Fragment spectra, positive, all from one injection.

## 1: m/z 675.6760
DOMINANT [over 70%]	338.3418 [C22H44NO+]
MINOR [10 to 30%]	83.0862 [C6H11+] 69.0707 [C5H9+] 97.1018 [C7H13+] 339.3453 321.3155 [C22H41O+] 81.0706 [C6H9+] 95.0861 [C7H11+]
TRACE [up to 10%]	71.0863 [C5H11+] 111.1173 [C8H15+] 135.1171 [C10H15+] 303.3048 [C22H39+] 57.0708 [C4H9+] 121.1015 [C9H13+]
Assignment: The ion is C44H87N2O2+. (p = 0.99). Retention 260 s.

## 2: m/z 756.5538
DOMINANT [over 70%]	184.0735
MINOR [10 to 30%]	86.0971 [C5H12N+] 756.5539 [precursor]
TRACE [up to 10%]	125.0001 [C2H6O4P+]
Assignment: phosphatidylcholine; PC 34:3; C42H78NO8P; [M+H]+. Retention 258 s.

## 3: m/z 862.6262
DOMINANT [over 70%]	184.0735
MINOR [10 to 30%]	86.0971 [C5H12N+] 804.5765
TRACE [up to 10%]	125.0001 [C2H6O4P+] 643.4913 [C40H68O4P+] 185.0771
Assignment: Likely formula C50H88NO8P ([M+H]+, ion C50H89NO8P+). (p = 0.91). Retention 250 s.

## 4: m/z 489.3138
DOMINANT [over 70%]	377.1880 [C21H30O4P+] 265.0624 [C13H14O4P+] 321.1252 [C17H22O4P+]
MAJOR [30 to 70%]	433.2505 [C25H38O4P+ (C4H8 lost)] 489.3128 [precursor] 57.0708 [C4H9+]
MINOR [10 to 30%]	327.2533 378.1913 59.0613
TRACE [up to 10%]	434.2526 74.0972 266.0653 127.1123 [C8H15O+] 322.1288
Assignment: Likely formula C29H45O4P ([M+H]+, ion C29H46O4P+). (p = 0.95). Retention 243 s.
Ranked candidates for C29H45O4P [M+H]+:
bis(2,4-ditert-butylphenyl) methyl phosphate, COP(=O)(Oc1ccc(C(C)(C)C)cc1C(C)(C)C)Oc1ccc(C(C)(C)C)cc1C(C)(C)C (30%)
Cc1cc(C(C)(C)C)c(OP(=O)(O)Oc2ccc(C(C)(C)C)cc2C(C)(C)C)c(C(C)(C)C)c1 (in silico) (8%)
none of these (62%)

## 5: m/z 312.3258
DOMINANT [over 70%]	312.3269 [precursor]
TRACE [up to 10%]	57.0708 [C4H9+] 85.1019 [C6H13+] 71.0863 [C5H11+] 113.0966 [C7H13O+] 102.0919 [C5H12NO+] 116.1075 [C6H14NO+] 127.1117 [C8H15O+] 109.1016 [C8H13+] 95.0862 [C7H11+] 103.0759 59.0612 130.1232 [C7H16NO+] 69.0710 [C5H9+]
Assignment: Likely formula C20H41NO ([M+H]+, ion C20H42NO+). (p = 0.99). Retention 254 s.
Ranked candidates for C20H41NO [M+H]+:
N,N-dimethyloctadecanamide, CCCCCCCCCCCCCCCCCC(=O)N(C)C (26%)
none of these (74%)

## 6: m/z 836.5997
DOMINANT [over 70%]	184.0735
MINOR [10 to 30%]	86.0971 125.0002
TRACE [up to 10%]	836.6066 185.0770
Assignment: No confident match or formula. Retention 251 s.

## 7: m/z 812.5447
DOMINANT [over 70%]	184.0736
MAJOR [30 to 70%]	86.0971 [C5H12N+]
MINOR [10 to 30%]	812.5327 541.3875 146.9819
TRACE [up to 10%]	125.0003 [C2H6O4P+] 724.4522 185.0770 753.4586 665.3790
Assignment: The ion is C44H79NO10P+. (p = 0.97). Retention 250 s.

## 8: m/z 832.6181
DOMINANT [over 70%]	184.0736
MINOR [10 to 30%]	756.5543 86.0971 [C5H12N+]
TRACE [up to 10%]	125.0002 [C2H6O4P+] 757.5568
Assignment: Level 4: C49H87NO7P+. Retention 248 s.

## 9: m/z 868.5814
DOMINANT [over 70%]	184.0736
MINOR [10 to 30%]	86.0971 [C5H12N+] 125.0002 [C2H6O4P+]
TRACE [up to 10%]	185.0774
Assignment: Level 4: C51H83NO8P+. Retention 266 s.

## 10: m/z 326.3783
DOMINANT [over 70%]	326.3784 [precursor]
MINOR [10 to 30%]	57.0708 [C4H9+] 71.0863 [C5H11+] 85.1019 [C6H13+]
TRACE [up to 10%]	98.9848
Assignment: The ion is C22H48N+. Class: Organonitrogen compounds. (p = 0.99). Retention 265 s.

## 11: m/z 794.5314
DOMINANT [over 70%]	611.4646
MAJOR [30 to 70%]	794.5311 [precursor] 735.4574 [C39H69NaO9P+ (C3H9N lost)] 86.0961 [C5H12N+] 184.0735
MINOR [10 to 30%]	612.4686 146.9819 [C2H5NaO4P+] 736.4614
TRACE [up to 10%]	71.0728
Assignment: [M+Na]+ of PC 34:3;O, C42H78NO9P. (p = 0.92). Retention 267 s.

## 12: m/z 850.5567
DOMINANT [over 70%]	184.0736
MAJOR [30 to 70%]	86.0971 [C5H12N+]
MINOR [10 to 30%]	667.4912 850.5566 [precursor] 125.0000 791.4855 [C42H73NaO10P+ (C3H9N lost)]
TRACE [up to 10%]	668.4962 146.9818 [C2H5NaO4P+] 185.0773
Assignment: The ion is C45H82NNaO10P+. This ion alone may not settle the call. (p = 0.92). Retention 270 s.

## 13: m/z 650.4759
DOMINANT [over 70%]	184.0735
MINOR [10 to 30%]	86.0971 [C5H12N+] 650.4762 [precursor]
TRACE [up to 10%]	125.0001 [C2H6O4P+]
Assignment: PC 26:0, C34H68NO8P, [M+H]+; phosphatidylcholine by its class-specific fragments. Sum composition; the individual chains are not resolved. Retention 267 s.

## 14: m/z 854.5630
DOMINANT [over 70%]	184.0735
MINOR [10 to 30%]	86.0971 [C5H12N+] 854.5690 [precursor]
TRACE [up to 10%]	125.0002 [C2H6O4P+]
Assignment: [M+H]+ of PC 42:10, C50H80NO8P. (p = 0.99). Retention 265 s.

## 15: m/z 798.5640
DOMINANT [over 70%]	184.0735
MINOR [10 to 30%]	86.0971 [C5H12N+] 780.5539 [C44H79NO8P+ (H2O lost)]
TRACE [up to 10%]	125.0001 [C2H6O4P+] 798.5641 [precursor]
Assignment: [M+H]+ of PC 36:4;O, C44H80NO9P. (p = 0.93). Retention 258 s.

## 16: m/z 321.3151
DOMINANT [over 70%]	321.3154 [precursor]
MAJOR [30 to 70%]	69.0707 [C5H9+] 83.0863 [C6H11+] 95.0862 [C7H11+] 97.1019 [C7H13+]
MINOR [10 to 30%]	81.0706 [C6H9+] 109.1017 [C8H13+] 303.3056 [C22H39+ (H2O lost)] 67.0549 [C5H7+] 55.0551 [C4H7+] 135.1172 [C10H15+] 121.1017 [C9H13+] 111.1174 [C8H15+] 71.0861 [C5H11+]
Assignment: The ion is C22H41O+. Class: Fatty Acyls. Possibly formed in the source. (p = 1.00). Retention 262 s.

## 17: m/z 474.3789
DOMINANT [over 70%]	313.2375 [C18H33O4+]
MAJOR [30 to 70%]	57.0708 [C4H9+] 327.2533 [C19H35O4+] 127.1121 [C8H15O+]
MINOR [10 to 30%]	113.0965 [C7H13O+] 85.1019 [C6H13+] 59.0613 109.1017 [C8H13+] 314.2411
TRACE [up to 10%]	328.2569 67.0551 [C5H7+]
Assignment: Likely formula C26H48O6 ([M+NH4]+, ion C26H52NO6+). (p = 1.00). Retention 253 s.

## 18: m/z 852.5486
DOMINANT [over 70%]	184.0735
MINOR [10 to 30%]	86.0971 [C5H12N+] 852.5521 [precursor]
TRACE [up to 10%]	125.0001 [C2H6O4P+]
Assignment: phosphatidylcholine; PC 42:11; C50H78NO8P; [M+H]+. Retention 249 s.

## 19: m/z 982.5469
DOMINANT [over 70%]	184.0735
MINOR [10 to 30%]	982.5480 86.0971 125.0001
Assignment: No annotation. Retention 268 s.

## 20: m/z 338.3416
DOMINANT [over 70%]	338.3417 [precursor]
MAJOR [30 to 70%]	83.0862 [C6H11+] 69.0706 [C5H9+] 97.1017 [C7H13+]
MINOR [10 to 30%]	321.3155 [C22H41O+ (NH3 lost)] 95.0861 [C7H11+] 81.0706 [C6H9+] 71.0863 [C5H11+] 57.0707 [C4H9+] 303.3048 [C22H39+ (H2O + NH3 lost)] 135.1170 [C10H15+] 121.1015 [C9H13+] 111.1172 [C8H15+] 109.1016 [C8H13+]
Assignment: The ion is C22H44NO+. Possibly formed in the source. (p = 1.00). Retention 259 s.

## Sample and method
Organism or sample type: Homo sapiens
Study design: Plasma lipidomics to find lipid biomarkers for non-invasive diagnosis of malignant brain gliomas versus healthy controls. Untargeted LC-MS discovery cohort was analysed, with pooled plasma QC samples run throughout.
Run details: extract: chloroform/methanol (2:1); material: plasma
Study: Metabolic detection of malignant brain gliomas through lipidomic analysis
